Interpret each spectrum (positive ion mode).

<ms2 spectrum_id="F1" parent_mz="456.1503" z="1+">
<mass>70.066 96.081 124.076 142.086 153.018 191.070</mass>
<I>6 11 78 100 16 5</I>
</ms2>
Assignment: Best ion formula, uncertain: C20H26NO11+. Confidence 0.51. Energy setting: 27.5.
Peaks:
- 191.070: C11H11O3+
- 153.018: C7H5O4+
- 142.086: C7H12NO2+
- 124.076: C7H10NO+
- 96.081: C6H10N+
- 70.066: C4H8N+

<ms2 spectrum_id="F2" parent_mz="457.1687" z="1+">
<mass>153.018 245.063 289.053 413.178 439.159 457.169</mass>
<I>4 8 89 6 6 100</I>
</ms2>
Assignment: C19H30NaO11+; most likely C19H30O11 as [M+Na]+. No structure assigned. Confidence 0.93. Energy setting: 27.5.
Peaks:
- 457.169: precursor
- 439.159: C19H28NaO10+ (loss of H2O)
- 413.178: C18H30NaO9+ (loss of CO2)
- 289.053: C9H14NaO9+ (loss of C10H16O2)
- 245.063: C8H14NaO7+
- 153.018: C7H5O4+

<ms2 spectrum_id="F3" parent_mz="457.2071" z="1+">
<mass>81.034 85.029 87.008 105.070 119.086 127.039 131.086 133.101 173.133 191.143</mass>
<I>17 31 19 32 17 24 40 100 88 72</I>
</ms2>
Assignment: The ion is C22H33O10+. Confidence 1.00. Energy setting: 27.5.
Peaks:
- 191.143: C13H19O+
- 173.133: C13H17+
- 133.101: C10H13+
- 131.086: C10H11+
- 127.039: C6H7O3+
- 119.086: C9H11+
- 105.070: C8H9+
- 87.008: C3H3O3+
- 85.029: C4H5O2+
- 81.034: C5H5O+

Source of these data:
Source given for the study: Toxicodendron succedaneum
MS platform: Q Exactive
Data set: Reference metabolome of Toxicodendron succedaneum, several tissues, redundant spectra removed
